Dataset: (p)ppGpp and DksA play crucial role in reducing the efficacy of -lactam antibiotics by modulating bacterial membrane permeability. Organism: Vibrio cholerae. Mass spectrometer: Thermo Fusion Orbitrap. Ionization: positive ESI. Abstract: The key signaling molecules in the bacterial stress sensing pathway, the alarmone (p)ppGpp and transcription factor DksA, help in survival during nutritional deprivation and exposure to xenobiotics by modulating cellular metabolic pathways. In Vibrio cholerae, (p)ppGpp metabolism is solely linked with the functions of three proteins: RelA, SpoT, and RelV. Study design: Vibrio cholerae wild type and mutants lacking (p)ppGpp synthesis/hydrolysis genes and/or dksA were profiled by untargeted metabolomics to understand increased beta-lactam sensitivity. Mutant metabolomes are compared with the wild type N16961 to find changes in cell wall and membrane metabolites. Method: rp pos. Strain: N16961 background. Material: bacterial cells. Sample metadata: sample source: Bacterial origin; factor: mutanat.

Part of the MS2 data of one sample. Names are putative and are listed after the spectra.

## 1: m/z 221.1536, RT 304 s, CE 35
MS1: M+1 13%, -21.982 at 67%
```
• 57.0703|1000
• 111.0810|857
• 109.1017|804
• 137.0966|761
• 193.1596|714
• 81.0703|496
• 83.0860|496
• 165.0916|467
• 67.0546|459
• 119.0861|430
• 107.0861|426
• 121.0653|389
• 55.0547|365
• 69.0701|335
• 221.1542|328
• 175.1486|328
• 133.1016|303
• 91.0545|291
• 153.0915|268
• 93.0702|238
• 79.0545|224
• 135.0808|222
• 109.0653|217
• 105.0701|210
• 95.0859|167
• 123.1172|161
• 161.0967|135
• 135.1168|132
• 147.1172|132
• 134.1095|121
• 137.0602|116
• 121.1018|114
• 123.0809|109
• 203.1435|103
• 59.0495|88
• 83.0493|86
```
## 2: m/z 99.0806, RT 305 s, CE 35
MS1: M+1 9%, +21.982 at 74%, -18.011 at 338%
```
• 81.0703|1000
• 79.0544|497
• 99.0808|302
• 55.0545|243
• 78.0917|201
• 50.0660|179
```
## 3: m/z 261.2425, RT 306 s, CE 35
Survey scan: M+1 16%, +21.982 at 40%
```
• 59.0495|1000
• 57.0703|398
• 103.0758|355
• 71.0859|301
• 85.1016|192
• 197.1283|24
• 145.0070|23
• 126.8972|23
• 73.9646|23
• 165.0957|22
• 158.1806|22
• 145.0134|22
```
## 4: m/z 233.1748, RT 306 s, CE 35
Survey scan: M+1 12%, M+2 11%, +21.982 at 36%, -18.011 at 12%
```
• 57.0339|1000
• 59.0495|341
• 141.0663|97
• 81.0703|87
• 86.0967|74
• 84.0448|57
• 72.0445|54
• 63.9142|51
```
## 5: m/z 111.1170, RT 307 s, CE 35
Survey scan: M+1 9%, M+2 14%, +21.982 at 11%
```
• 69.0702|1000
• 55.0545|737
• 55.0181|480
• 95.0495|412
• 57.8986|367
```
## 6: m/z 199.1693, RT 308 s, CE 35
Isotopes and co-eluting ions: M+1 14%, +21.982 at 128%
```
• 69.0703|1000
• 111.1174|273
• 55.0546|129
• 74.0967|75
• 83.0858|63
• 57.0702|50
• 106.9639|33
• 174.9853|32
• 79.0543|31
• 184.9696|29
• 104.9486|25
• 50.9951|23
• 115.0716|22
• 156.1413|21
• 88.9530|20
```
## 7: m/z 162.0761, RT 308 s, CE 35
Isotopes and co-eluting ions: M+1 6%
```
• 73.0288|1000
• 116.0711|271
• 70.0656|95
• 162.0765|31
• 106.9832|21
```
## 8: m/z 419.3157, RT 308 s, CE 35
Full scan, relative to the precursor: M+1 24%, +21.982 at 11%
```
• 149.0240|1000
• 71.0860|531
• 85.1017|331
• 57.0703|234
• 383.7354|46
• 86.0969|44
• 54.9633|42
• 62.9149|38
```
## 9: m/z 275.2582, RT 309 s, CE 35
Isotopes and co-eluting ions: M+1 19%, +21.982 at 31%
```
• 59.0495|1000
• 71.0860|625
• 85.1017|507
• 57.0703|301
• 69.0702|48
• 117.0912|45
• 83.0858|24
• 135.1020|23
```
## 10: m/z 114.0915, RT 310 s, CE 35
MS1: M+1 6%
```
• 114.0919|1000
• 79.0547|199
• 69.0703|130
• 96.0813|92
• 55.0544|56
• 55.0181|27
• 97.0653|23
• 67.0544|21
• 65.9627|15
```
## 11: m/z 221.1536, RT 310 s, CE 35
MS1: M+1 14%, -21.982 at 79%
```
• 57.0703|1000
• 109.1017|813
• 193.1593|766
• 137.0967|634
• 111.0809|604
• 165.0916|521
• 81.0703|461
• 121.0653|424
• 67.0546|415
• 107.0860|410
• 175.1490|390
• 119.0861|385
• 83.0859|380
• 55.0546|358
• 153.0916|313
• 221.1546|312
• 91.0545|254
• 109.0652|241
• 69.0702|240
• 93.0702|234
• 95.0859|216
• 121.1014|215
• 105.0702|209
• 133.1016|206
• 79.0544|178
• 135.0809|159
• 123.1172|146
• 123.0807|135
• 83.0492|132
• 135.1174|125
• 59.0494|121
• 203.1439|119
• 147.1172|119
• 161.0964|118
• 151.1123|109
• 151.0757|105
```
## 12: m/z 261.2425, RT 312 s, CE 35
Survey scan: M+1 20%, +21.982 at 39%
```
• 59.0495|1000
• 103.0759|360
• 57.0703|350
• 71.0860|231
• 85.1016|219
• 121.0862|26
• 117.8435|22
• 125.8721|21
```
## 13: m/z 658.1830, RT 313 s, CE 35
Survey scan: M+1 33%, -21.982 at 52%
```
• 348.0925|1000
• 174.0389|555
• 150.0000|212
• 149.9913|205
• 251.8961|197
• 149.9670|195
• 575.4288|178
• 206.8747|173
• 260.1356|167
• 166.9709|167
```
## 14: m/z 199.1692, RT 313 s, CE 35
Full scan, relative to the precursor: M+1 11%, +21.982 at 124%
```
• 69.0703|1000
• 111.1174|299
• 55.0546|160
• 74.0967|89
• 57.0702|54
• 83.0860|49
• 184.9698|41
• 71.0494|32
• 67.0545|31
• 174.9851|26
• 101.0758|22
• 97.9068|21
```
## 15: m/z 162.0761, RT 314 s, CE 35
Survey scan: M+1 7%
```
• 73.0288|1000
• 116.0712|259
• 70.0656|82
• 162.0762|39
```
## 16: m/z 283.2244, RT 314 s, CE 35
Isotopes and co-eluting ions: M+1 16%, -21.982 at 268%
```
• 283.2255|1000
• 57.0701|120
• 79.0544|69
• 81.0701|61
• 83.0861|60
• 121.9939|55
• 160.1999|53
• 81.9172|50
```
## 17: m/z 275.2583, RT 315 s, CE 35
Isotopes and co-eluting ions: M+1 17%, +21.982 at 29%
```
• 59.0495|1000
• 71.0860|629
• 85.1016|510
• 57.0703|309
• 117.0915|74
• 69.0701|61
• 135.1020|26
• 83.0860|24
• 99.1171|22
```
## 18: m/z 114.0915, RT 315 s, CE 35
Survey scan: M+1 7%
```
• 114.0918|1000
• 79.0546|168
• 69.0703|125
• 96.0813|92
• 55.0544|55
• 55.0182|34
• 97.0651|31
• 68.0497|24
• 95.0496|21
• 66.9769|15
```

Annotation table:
1 (221.1536): The ion is C14H21O2+. Confidence 1.00.
2 (99.0806): C6H11O+; most likely C6H10O as [M+H]+. No structure assigned.
Candidates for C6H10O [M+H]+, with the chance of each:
Cyclohexanone, O=C1CCCCC1: 10%
5-Hexenal, C=CCCCC=O: 9%
5-Hexene-2-one, C=CCCC(C)=O: 8%
none of these: 73%
3 (261.2425): C15H33O3+; most likely C15H32O3 as [M+H]+. No structure assigned. Likely class: Organooxygen compounds.
Candidates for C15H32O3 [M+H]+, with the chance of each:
1-[2-(2-methoxyethoxy)ethoxy]decane, CCCCCCCCCCOCCOCCOC: 45%
none of these: 55%
4 (233.1748): The ion is C12H25O4+. Confidence 0.98.
Candidates, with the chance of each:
C=CCOCC(C)OCC(C)OCC(C)O as [M+H]+: 5%
Tetrapropylene glycol, CC(O)COC(C)COC(C)COC(C)CO as [M+H-H2O]+: 5%
none of these: 90%
5 (111.1170): The ion is C8H15+.
6 (199.1693): The ion is C12H23O2+. Confidence 1.00.
7 (162.0761): The ion is C6H12NO4+. Confidence 0.99.
8 (419.3157): Formula C26H42O4 ([M+H]+), rings plus double bonds: 6. No structure assigned.
9 (275.2582): C16H35O3+; most likely C16H34O3 as [M+H]+. No structure assigned.
Candidates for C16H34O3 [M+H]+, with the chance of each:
1-(1-decoxypropan-2-yloxy)propan-2-ol, CCCCCCCCCCOCC(C)OCC(C)O: 11%
CC(C)CCCC(C)CCOCC(C)OCC(C)O (in silico): 8%
none of these: 81%
10 (114.0915): Peaks explained: 79.0547 C6H7+, 69.0703 C5H9+. The ion is C6H12NO+. Confidence 1.00.
11 (221.1536): The ion is C14H21O2+.
12 (261.2425): C15H33O3+; most likely C15H32O3 as [M+H]+. No structure assigned. Likely class: Organooxygen compounds.
Candidates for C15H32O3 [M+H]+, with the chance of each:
1-[2-(2-methoxyethoxy)ethoxy]decane, CCCCCCCCCCOCCOCCOC: 45%
none of these: 55%
13 (658.1830): Not annotated.
14 (199.1692): The ion is C12H23O2+. Confidence 1.00.
15 (162.0761): The ion is C6H12NO4+.
16 (283.2244): C15H32NaO3+; most likely C15H32O3 as [M+Na]+. No structure assigned. Likely class: Organooxygen compounds. This ion alone may not settle the call.
17 (275.2583): Peaks explained: 85.1016 C6H13+, 71.0860 C5H11+, 59.0495 C3H7O+. C16H35O3+; most likely C16H34O3 as [M+H]+. No structure assigned. Confidence 0.99.
Candidates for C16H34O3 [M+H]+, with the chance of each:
1-(1-decoxypropan-2-yloxy)propan-2-ol, CCCCCCCCCCOCC(C)OCC(C)O: 11%
CC(C)CCCC(C)CCOCC(C)OCC(C)O (in silico): 8%
none of these: 81%
18 (114.0915): The ion is C6H12NO+. Confidence 1.00.
